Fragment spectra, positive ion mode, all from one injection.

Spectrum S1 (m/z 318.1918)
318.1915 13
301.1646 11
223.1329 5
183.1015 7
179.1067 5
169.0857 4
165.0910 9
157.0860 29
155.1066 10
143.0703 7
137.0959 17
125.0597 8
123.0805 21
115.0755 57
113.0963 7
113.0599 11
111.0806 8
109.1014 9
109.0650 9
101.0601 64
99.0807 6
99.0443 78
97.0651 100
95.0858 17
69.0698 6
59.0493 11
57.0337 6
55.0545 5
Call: The ion is C15H28NO6+. It comes off at 4.8 min.
Assigned peaks: 318.1915 C15H28NO6+ (precursor); 301.1646 C15H25O6+ (NH3 lost); 223.1329 C13H19O3+ (C2H9NO3 lost); 183.1015 C10H15O3+; 165.0910 C10H13O2+; 157.0860 C8H13O3+; 155.1066 C9H15O2+; 143.0703 C7H11O3+; 137.0959 C9H13O+; 125.0597 C7H9O2+; 123.0805 C8H11O+; 115.0755 C6H11O2+; 113.0963 C7H13O+; 113.0599 C6H9O2+; 111.0806 C7H11O+; 109.1014 C8H13+; 109.0650 C7H9O+; 101.0601 C5H9O2+; 99.0807 C6H11O+; 99.0443 C5H7O2+; 97.0651 C6H9O+; 95.0858 C7H11+; 69.0698 C5H9+; 59.0493 C3H7O+; 57.0337 C3H5O+; 55.0545 C4H7+

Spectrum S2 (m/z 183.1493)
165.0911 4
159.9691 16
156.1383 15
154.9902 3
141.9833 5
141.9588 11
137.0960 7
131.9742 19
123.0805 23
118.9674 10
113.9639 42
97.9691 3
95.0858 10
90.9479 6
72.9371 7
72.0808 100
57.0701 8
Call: Ion C10H19N2O+, likely [M+H]+ of C10H18N2O; structure open. It comes off at 4.8 min.
Assigned peaks: 156.1383 C9H18NO+ (HCN lost); 137.0960 C9H13O+ (CH6N2 lost); 123.0805 C8H11O+ (C2H8N2 lost); 95.0858 C7H11+ (C3H8N2O lost); 72.0808 C4H10N+; 57.0701 C4H9+

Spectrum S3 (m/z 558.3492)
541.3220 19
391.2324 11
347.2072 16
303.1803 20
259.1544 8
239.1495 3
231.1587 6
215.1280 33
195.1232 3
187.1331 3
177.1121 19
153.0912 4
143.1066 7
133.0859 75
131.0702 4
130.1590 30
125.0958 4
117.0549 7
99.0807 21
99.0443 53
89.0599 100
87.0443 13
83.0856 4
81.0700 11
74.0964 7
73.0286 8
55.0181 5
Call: The ion is C25H52NO12+. It comes off at 4.8 min.
Assigned peaks: 541.3220 C25H49O12+ (NH3 lost); 303.1803 C15H27O6+; 259.1544 C13H23O5+; 231.1587 C12H23O4+; 215.1280 C11H19O4+; 177.1121 C8H17O4+; 153.0912 C9H13O2+; 143.1066 C8H15O2+; 133.0859 C6H13O3+; 131.0702 C6H11O3+; 117.0549 C5H9O3+; 99.0807 C6H11O+; 99.0443 C5H7O2+; 89.0599 C4H9O2+; 87.0443 C4H7O2+; 81.0700 C6H9+; 73.0286 C3H5O2+; 55.0181 C3H3O+

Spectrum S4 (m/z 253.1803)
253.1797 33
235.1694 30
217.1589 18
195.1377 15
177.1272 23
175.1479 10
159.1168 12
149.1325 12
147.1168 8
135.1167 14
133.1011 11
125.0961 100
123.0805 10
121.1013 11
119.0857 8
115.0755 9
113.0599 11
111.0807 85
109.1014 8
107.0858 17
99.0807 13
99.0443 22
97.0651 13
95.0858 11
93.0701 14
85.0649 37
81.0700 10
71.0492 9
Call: The ion is C15H25O3+. It comes off at 4.8 min.
Assigned peaks: 253.1797 C15H25O3+ (precursor); 235.1694 C15H23O2+ (H2O lost); 217.1589 C15H21O+ (2 H2O lost); 195.1377 C12H19O2+ (C3H6O lost); 177.1272 C12H17O+ (C3H8O2 lost); 175.1479 C13H19+ (C2H6O3 lost); 159.1168 C12H15+ (C3H10O3 lost); 149.1325 C11H17+; 147.1168 C11H15+; 135.1167 C10H15+; 133.1011 C10H13+; 125.0961 C8H13O+; 123.0805 C8H11O+; 121.1013 C9H13+; 119.0857 C9H11+; 115.0755 C6H11O2+; 113.0599 C6H9O2+; 111.0807 C7H11O+; 109.1014 C8H13+; 107.0858 C8H11+; 99.0807 C6H11O+; 99.0443 C5H7O2+; 97.0651 C6H9O+; 95.0858 C7H11+; 93.0701 C7H9+; 85.0649 C5H9O+; 81.0700 C6H9+; 71.0492 C4H7O+

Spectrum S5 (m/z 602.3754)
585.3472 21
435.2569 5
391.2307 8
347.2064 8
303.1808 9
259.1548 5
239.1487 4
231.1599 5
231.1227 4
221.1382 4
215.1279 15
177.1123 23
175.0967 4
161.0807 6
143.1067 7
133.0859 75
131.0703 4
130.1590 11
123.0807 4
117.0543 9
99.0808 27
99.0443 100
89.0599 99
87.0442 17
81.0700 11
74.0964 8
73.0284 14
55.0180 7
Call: Ion C27H56NO13+, likely [M+NH4]+ of C27H52O13; structure open. It comes off at 4.8 min.
Assigned peaks: 585.3472 C27H53O13+ (NH3 lost); 303.1808 C15H27O6+; 259.1548 C13H23O5+; 231.1599 C12H23O4+; 215.1279 C11H19O4+; 177.1123 C8H17O4+; 175.0967 C8H15O4+; 161.0807 C7H13O4+; 143.1067 C8H15O2+; 133.0859 C6H13O3+; 131.0703 C6H11O3+; 117.0543 C5H9O3+; 99.0808 C6H11O+; 99.0443 C5H7O2+; 89.0599 C4H9O2+; 87.0442 C4H7O2+; 81.0700 C6H9+; 73.0284 C3H5O2+; 55.0180 C3H3O+

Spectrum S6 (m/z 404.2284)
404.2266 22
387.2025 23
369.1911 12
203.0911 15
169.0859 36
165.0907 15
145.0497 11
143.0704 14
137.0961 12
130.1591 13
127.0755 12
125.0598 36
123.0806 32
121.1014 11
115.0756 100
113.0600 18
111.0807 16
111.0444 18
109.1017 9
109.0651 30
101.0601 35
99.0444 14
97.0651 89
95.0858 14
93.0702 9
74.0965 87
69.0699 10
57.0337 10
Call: The ion is C19H34NO8+. It comes off at 4.7 min.
Assigned peaks: 404.2266 C19H34NO8+ (precursor); 387.2025 C19H31O8+ (NH3 lost); 369.1911 C19H29O7+ (H2O + NH3 lost); 203.0911 C9H15O5+; 169.0859 C9H13O3+; 165.0907 C10H13O2+; 145.0497 C6H9O4+; 143.0704 C7H11O3+; 137.0961 C9H13O+; 127.0755 C7H11O2+; 125.0598 C7H9O2+; 123.0806 C8H11O+; 121.1014 C9H13+; 115.0756 C6H11O2+; 113.0600 C6H9O2+; 111.0807 C7H11O+; 111.0444 C6H7O2+; 109.1017 C8H13+; 109.0651 C7H9O+; 101.0601 C5H9O2+; 99.0444 C5H7O2+; 97.0651 C6H9O+; 95.0858 C7H11+; 93.0702 C7H9+; 69.0699 C5H9+; 57.0337 C3H5O+

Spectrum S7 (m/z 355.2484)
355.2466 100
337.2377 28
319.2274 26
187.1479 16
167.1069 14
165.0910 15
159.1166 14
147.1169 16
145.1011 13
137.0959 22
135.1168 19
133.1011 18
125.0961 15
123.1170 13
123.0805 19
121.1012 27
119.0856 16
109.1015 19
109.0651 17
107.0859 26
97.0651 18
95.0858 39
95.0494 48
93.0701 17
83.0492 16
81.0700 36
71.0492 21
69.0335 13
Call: The ion is C20H35O5+. It comes off at 4.6 min.
Assigned peaks: 355.2466 C20H35O5+ (precursor); 337.2377 C20H33O4+ (H2O lost); 319.2274 C20H31O3+ (2 H2O lost); 187.1479 C14H19+; 167.1069 C10H15O2+; 165.0910 C10H13O2+; 159.1166 C12H15+; 147.1169 C11H15+; 145.1011 C11H13+; 137.0959 C9H13O+; 135.1168 C10H15+; 133.1011 C10H13+; 125.0961 C8H13O+; 123.1170 C9H15+; 123.0805 C8H11O+; 121.1012 C9H13+; 119.0856 C9H11+; 109.1015 C8H13+; 109.0651 C7H9O+; 107.0859 C8H11+; 97.0651 C6H9O+; 95.0858 C7H11+; 95.0494 C6H7O+; 93.0701 C7H9+; 83.0492 C5H7O+; 81.0700 C6H9+; 71.0492 C4H7O+; 69.0335 C4H5O+

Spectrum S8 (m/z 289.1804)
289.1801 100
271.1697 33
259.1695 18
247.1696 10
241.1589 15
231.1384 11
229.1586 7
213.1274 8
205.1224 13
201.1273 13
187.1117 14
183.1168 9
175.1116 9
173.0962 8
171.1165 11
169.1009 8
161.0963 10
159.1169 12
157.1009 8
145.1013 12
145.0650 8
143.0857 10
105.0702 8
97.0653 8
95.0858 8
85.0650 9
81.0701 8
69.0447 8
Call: The ion is C18H25O3+. It comes off at 4.7 min.
Assigned peaks: 289.1801 C18H25O3+ (precursor); 271.1697 C18H23O2+ (H2O lost); 259.1695 C17H23O2+ (CH2O lost); 247.1696 C16H23O2+ (C2H2O lost); 241.1589 C17H21O+ (CH4O2 lost); 231.1384 C15H19O2+ (C3H6O lost); 229.1586 C16H21O+ (C2H4O2 lost); 213.1274 C15H17O+ (C3H8O2 lost); 205.1224 C13H17O2+ (C5H8O lost); 201.1273 C14H17O+ (C4H8O2 lost); 187.1117 C13H15O+; 183.1168 C14H15+; 175.1116 C12H15O+; 173.0962 C12H13O+; 171.1165 C13H15+; 169.1009 C13H13+; 161.0963 C11H13O+; 159.1169 C12H15+; 157.1009 C12H13+; 145.1013 C11H13+; 145.0650 C10H9O+; 143.0857 C11H11+; 105.0702 C8H9+; 97.0653 C6H9O+; 95.0858 C7H11+; 85.0650 C5H9O+; 81.0701 C6H9+

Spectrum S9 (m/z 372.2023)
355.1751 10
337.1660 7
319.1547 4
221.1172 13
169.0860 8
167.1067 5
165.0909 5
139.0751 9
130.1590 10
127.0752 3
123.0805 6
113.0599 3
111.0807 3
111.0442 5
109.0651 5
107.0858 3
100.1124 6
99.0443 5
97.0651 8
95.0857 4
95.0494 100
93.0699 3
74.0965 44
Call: The ion is C18H30NO7+. It comes off at 4.6 min.
Assigned peaks: 355.1751 C18H27O7+ (NH3 lost); 337.1660 C18H25O6+ (H2O + NH3 lost); 319.1547 C18H23O5+ (2 H2O + NH3 lost); 221.1172 C13H17O3+; 169.0860 C9H13O3+; 167.1067 C10H15O2+; 165.0909 C10H13O2+; 139.0751 C8H11O2+; 123.0805 C8H11O+; 111.0442 C6H7O2+; 109.0651 C7H9O+; 99.0443 C5H7O2+; 97.0651 C6H9O+; 95.0494 C6H7O+

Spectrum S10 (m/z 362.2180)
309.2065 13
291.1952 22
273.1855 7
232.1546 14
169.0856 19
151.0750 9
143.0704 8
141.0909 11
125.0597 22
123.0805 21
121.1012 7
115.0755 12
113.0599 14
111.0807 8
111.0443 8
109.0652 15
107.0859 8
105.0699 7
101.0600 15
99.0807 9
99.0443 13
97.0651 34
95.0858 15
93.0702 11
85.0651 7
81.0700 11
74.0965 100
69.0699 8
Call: The ion is C17H32NO7+. It comes off at 4.6 min.
Assigned peaks: 232.1546 C11H22NO4+; 169.0856 C9H13O3+; 151.0750 C9H11O2+; 143.0704 C7H11O3+; 141.0909 C8H13O2+; 125.0597 C7H9O2+; 123.0805 C8H11O+; 121.1012 C9H13+; 115.0755 C6H11O2+; 113.0599 C6H9O2+; 111.0807 C7H11O+; 111.0443 C6H7O2+; 109.0652 C7H9O+; 107.0859 C8H11+; 105.0699 C8H9+; 101.0600 C5H9O2+; 99.0807 C6H11O+; 99.0443 C5H7O2+; 97.0651 C6H9O+; 95.0858 C7H11+; 93.0702 C7H9+; 85.0651 C5H9O+; 81.0700 C6H9+; 69.0699 C5H9+

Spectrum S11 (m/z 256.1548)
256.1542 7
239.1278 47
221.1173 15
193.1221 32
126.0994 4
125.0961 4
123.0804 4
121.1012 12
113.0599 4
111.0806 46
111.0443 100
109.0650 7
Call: Ion C13H22NO4+, likely [M+NH4]+ of C13H18O4; structure open. It comes off at 4.7 min.
Assigned peaks: 256.1542 C13H22NO4+ (precursor); 239.1278 C13H19O4+ (NH3 lost); 221.1173 C13H17O3+ (H2O + NH3 lost); 193.1221 C12H17O2+ (CH5NO2 lost); 121.1012 C9H13+; 111.0806 C7H11O+; 111.0443 C6H7O2+; 109.0650 C7H9O+

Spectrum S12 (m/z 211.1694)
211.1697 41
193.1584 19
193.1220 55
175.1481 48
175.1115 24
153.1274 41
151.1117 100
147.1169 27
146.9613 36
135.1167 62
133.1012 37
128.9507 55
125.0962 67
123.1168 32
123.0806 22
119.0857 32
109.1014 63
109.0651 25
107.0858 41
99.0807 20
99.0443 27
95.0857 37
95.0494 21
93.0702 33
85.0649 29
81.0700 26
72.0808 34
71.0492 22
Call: Ion C13H23O2+, likely [M+H]+ of C13H22O2; structure open. It comes off at 4.8 min.
Assigned peaks: 211.1697 C13H23O2+ (precursor); 193.1584 C13H21O+ (H2O lost); 175.1481 C13H19+ (2 H2O lost); 153.1274 C10H17O+ (C3H6O lost); 151.1117 C10H15O+ (C3H8O lost); 147.1169 C11H15+ (C2H8O2 lost); 135.1167 C10H15+ (C3H8O2 lost); 133.1012 C10H13+ (C3H10O2 lost); 125.0962 C8H13O+ (C5H10O lost); 123.1168 C9H15+ (C4H8O2 lost); 123.0806 C8H11O+ (C5H12O lost); 109.1014 C8H13+; 109.0651 C7H9O+; 107.0858 C8H11+; 99.0807 C6H11O+; 99.0443 C5H7O2+; 95.0857 C7H11+; 95.0494 C6H7O+; 93.0702 C7H9+; 85.0649 C5H9O+; 81.0700 C6H9+; 71.0492 C4H7O+

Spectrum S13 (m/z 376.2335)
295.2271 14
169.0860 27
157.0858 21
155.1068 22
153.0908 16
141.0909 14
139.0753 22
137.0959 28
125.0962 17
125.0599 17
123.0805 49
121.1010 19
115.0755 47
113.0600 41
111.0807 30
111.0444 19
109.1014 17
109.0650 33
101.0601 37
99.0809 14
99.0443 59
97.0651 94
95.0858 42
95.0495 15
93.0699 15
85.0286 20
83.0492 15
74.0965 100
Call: The ion is C18H34NO7+. It comes off at 4.7 min.
Assigned peaks: 169.0860 C9H13O3+; 157.0858 C8H13O3+; 155.1068 C9H15O2+; 153.0908 C9H13O2+; 141.0909 C8H13O2+; 139.0753 C8H11O2+; 137.0959 C9H13O+; 125.0962 C8H13O+; 125.0599 C7H9O2+; 123.0805 C8H11O+; 121.1010 C9H13+; 115.0755 C6H11O2+; 113.0600 C6H9O2+; 111.0807 C7H11O+; 111.0444 C6H7O2+; 109.1014 C8H13+; 109.0650 C7H9O+; 101.0601 C5H9O2+; 99.0809 C6H11O+; 99.0443 C5H7O2+; 97.0651 C6H9O+; 95.0858 C7H11+; 95.0495 C6H7O+; 93.0699 C7H9+; 85.0286 C4H5O2+; 83.0492 C5H7O+

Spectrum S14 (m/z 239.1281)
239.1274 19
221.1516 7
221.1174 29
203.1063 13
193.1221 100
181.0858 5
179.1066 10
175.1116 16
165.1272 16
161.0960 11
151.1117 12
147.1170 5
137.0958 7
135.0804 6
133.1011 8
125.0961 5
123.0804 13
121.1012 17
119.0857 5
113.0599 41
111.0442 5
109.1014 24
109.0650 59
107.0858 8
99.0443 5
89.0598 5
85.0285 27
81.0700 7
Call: Ion C13H19O4+, likely [M+H]+ of C13H18O4; structure open. It comes off at 4.5 min.
Assigned peaks: 239.1274 C13H19O4+ (precursor); 221.1174 C13H17O3+ (H2O lost); 203.1063 C13H15O2+ (2 H2O lost); 193.1221 C12H17O2+ (CH2O2 lost); 181.0858 C10H13O3+ (C3H6O lost); 179.1066 C11H15O2+ (C2H4O2 lost); 175.1116 C12H15O+ (CH2O2 + H2O lost); 165.1272 C11H17O+ (C2H2O3 lost); 161.0960 C11H13O+ (C2H6O3 lost); 151.1117 C10H15O+ (C3H4O3 lost); 147.1170 C11H15+ (C2H4O4 lost); 137.0958 C9H13O+; 135.0804 C9H11O+; 133.1011 C10H13+; 125.0961 C8H13O+; 123.0804 C8H11O+; 121.1012 C9H13+; 119.0857 C9H11+; 113.0599 C6H9O2+; 111.0442 C6H7O2+; 109.1014 C8H13+; 109.0650 C7H9O+; 107.0858 C8H11+; 99.0443 C5H7O2+; 89.0598 C4H9O2+; 85.0285 C4H5O2+; 81.0700 C6H9+

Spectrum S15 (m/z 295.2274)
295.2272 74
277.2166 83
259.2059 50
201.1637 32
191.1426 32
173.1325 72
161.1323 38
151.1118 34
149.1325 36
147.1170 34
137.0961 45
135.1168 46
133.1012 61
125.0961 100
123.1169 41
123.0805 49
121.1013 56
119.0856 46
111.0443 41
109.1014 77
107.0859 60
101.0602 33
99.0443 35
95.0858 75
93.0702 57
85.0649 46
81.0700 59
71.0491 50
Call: The ion is C18H31O3+. It comes off at 4.8 min.
Assigned peaks: 295.2272 C18H31O3+ (precursor); 277.2166 C18H29O2+ (H2O lost); 259.2059 C18H27O+ (2 H2O lost); 201.1637 C15H21+ (C3H10O3 lost); 191.1426 C13H19O+; 161.1323 C12H17+; 151.1118 C10H15O+; 149.1325 C11H17+; 147.1170 C11H15+; 137.0961 C9H13O+; 135.1168 C10H15+; 133.1012 C10H13+; 125.0961 C8H13O+; 123.1169 C9H15+; 123.0805 C8H11O+; 121.1013 C9H13+; 119.0856 C9H11+; 111.0443 C6H7O2+; 109.1014 C8H13+; 107.0859 C8H11+; 101.0602 C5H9O2+; 99.0443 C5H7O2+; 95.0858 C7H11+; 93.0702 C7H9+; 85.0649 C5H9O+; 81.0700 C6H9+; 71.0491 C4H7O+

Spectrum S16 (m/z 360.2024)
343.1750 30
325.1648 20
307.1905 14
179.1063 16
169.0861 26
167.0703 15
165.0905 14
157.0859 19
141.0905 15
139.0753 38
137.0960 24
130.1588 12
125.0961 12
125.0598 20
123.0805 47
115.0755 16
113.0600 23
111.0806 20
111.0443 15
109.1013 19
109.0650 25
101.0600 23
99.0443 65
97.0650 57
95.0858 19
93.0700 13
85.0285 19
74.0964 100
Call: The ion is C17H30NO7+. It comes off at 4.7 min.
Assigned peaks: 343.1750 C17H27O7+ (NH3 lost); 325.1648 C17H25O6+ (H2O + NH3 lost); 179.1063 C11H15O2+; 169.0861 C9H13O3+; 167.0703 C9H11O3+; 165.0905 C10H13O2+; 157.0859 C8H13O3+; 141.0905 C8H13O2+; 139.0753 C8H11O2+; 137.0960 C9H13O+; 125.0961 C8H13O+; 125.0598 C7H9O2+; 123.0805 C8H11O+; 115.0755 C6H11O2+; 113.0600 C6H9O2+; 111.0806 C7H11O+; 111.0443 C6H7O2+; 109.1013 C8H13+; 109.0650 C7H9O+; 101.0600 C5H9O2+; 99.0443 C5H7O2+; 97.0650 C6H9O+; 95.0858 C7H11+; 93.0700 C7H9+; 85.0285 C4H5O2+

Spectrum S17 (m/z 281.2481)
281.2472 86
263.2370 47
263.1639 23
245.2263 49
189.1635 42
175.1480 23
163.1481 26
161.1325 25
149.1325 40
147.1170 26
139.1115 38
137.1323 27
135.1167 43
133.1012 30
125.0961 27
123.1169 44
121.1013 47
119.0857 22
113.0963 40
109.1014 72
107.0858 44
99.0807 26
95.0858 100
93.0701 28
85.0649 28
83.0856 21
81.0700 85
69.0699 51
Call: The ion is C18H33O2+. It comes off at 4.7 min.
Assigned peaks: 281.2472 C18H33O2+ (precursor); 263.2370 C18H31O+ (H2O lost); 245.2263 C18H29+ (2 H2O lost); 163.1481 C12H19+; 149.1325 C11H17+; 147.1170 C11H15+; 139.1115 C9H15O+; 137.1323 C10H17+; 135.1167 C10H15+; 133.1012 C10H13+; 125.0961 C8H13O+; 123.1169 C9H15+; 121.1013 C9H13+; 119.0857 C9H11+; 113.0963 C7H13O+; 109.1014 C8H13+; 107.0858 C8H11+; 99.0807 C6H11O+; 95.0858 C7H11+; 93.0701 C7H9+; 85.0649 C5H9O+; 83.0856 C6H11+; 81.0700 C6H9+; 69.0699 C5H9+

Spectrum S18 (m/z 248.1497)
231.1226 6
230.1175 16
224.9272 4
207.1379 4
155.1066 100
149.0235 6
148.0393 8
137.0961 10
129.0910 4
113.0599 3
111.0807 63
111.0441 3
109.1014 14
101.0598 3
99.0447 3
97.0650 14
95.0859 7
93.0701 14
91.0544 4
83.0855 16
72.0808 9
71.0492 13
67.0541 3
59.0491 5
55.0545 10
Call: Ion C11H22NO5+, likely [M+NH4]+ of C11H18O5; structure open. It comes off at 4.8 min.
Assigned peaks: 155.1066 C9H15O2+ (C2H7NO3 lost); 137.0961 C9H13O+; 111.0807 C7H11O+; 109.1014 C8H13+; 97.0650 C6H9O+; 95.0859 C7H11+; 93.0701 C7H9+; 91.0544 C7H7+; 83.0855 C6H11+; 71.0492 C4H7O+; 59.0491 C3H7O+; 55.0545 C4H7+

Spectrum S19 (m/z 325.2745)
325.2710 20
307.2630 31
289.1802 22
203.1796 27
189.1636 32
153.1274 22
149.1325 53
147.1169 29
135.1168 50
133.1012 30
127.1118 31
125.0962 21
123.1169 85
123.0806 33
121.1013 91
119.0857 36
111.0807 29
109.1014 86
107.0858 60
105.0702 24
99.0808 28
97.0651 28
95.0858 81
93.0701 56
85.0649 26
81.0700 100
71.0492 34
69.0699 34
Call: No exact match. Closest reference: FA 20:2 ([M+H]+ 309.2788), shifted by +15.9949 (+O). Ion C20H37O3+, neutral C20H36O3. The formula is firmer than the structure. It comes off at 4.8 min.
Assigned peaks: 325.2710 C20H37O3+ (precursor); 307.2630 C20H35O2+ (H2O lost); 153.1274 C10H17O+; 149.1325 C11H17+; 147.1169 C11H15+; 135.1168 C10H15+; 133.1012 C10H13+; 127.1118 C8H15O+; 125.0962 C8H13O+; 123.1169 C9H15+; 123.0806 C8H11O+; 121.1013 C9H13+; 119.0857 C9H11+; 111.0807 C7H11O+; 109.1014 C8H13+; 107.0858 C8H11+; 105.0702 C8H9+; 99.0808 C6H11O+; 97.0651 C6H9O+; 95.0858 C7H11+; 93.0701 C7H9+; 85.0649 C5H9O+; 81.0700 C6H9+

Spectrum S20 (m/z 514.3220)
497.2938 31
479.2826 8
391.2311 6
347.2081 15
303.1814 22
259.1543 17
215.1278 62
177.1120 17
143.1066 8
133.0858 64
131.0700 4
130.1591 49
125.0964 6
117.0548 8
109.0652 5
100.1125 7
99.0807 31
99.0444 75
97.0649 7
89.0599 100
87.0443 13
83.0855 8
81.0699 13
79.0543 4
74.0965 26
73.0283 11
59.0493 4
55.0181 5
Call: The ion is C23H48NO11+. It comes off at 4.7 min.
Assigned peaks: 497.2938 C23H45O11+ (NH3 lost); 479.2826 C23H43O10+ (H2O + NH3 lost); 259.1543 C13H23O5+; 215.1278 C11H19O4+; 177.1120 C8H17O4+; 143.1066 C8H15O2+; 133.0858 C6H13O3+; 131.0700 C6H11O3+; 125.0964 C8H13O+; 117.0548 C5H9O3+; 109.0652 C7H9O+; 99.0807 C6H11O+; 99.0444 C5H7O2+; 97.0649 C6H9O+; 89.0599 C4H9O2+; 87.0443 C4H7O2+; 83.0855 C6H11+; 81.0699 C6H9+; 79.0543 C6H7+; 73.0283 C3H5O2+; 59.0493 C3H7O+; 55.0181 C3H3O+

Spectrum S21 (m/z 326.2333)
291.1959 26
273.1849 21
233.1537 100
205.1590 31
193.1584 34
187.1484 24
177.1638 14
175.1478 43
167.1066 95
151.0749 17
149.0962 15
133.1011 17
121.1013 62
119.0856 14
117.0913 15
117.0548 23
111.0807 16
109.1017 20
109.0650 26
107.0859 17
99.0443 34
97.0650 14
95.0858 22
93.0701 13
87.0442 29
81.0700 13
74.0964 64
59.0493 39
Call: The ion is C18H32NO4+. It comes off at 4.6 min.
Assigned peaks: 291.1959 C18H27O3+ (H2O + NH3 lost); 273.1849 C18H25O2+ (2 H2O + NH3 lost); 233.1537 C15H21O2+ (C3H11NO2 lost); 205.1590 C14H21O+; 193.1584 C13H21O+; 177.1638 C13H21+; 175.1478 C13H19+; 167.1066 C10H15O2+; 151.0749 C9H11O2+; 149.0962 C10H13O+; 133.1011 C10H13+; 121.1013 C9H13+; 119.0856 C9H11+; 117.0913 C6H13O2+; 117.0548 C5H9O3+; 111.0807 C7H11O+; 109.1017 C8H13+; 109.0650 C7H9O+; 107.0859 C8H11+; 99.0443 C5H7O2+; 97.0650 C6H9O+; 95.0858 C7H11+; 93.0701 C7H9+; 87.0442 C4H7O2+; 81.0700 C6H9+; 59.0493 C3H7O+

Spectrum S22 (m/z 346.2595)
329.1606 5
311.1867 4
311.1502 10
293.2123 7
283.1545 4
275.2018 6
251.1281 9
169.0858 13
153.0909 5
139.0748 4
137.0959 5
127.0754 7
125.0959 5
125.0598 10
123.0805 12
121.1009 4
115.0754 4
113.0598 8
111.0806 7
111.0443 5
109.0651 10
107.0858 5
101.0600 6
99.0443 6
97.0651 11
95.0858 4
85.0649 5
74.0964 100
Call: The ion is C18H36NO5+. It comes off at 4.6 min.
Assigned peaks: 293.2123 C18H29O3+ (2 H2O + NH3 lost); 275.2018 C18H27O2+ (H9NO3 lost); 169.0858 C9H13O3+; 153.0909 C9H13O2+; 139.0748 C8H11O2+; 137.0959 C9H13O+; 127.0754 C7H11O2+; 125.0959 C8H13O+; 125.0598 C7H9O2+; 123.0805 C8H11O+; 121.1009 C9H13+; 115.0754 C6H11O2+; 113.0598 C6H9O2+; 111.0806 C7H11O+; 111.0443 C6H7O2+; 109.0651 C7H9O+; 107.0858 C8H11+; 101.0600 C5H9O2+; 99.0443 C5H7O2+; 97.0651 C6H9O+; 95.0858 C7H11+; 85.0649 C5H9O+

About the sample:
Species named by the depositors: Cyanobacteria
Mass spectrometer: Q Exactive
Preparation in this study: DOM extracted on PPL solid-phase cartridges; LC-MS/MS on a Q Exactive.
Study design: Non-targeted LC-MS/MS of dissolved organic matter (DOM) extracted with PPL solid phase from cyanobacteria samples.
Extract: PPL solid phase extraction
Material: dissolved organic matter PPL extract
Study: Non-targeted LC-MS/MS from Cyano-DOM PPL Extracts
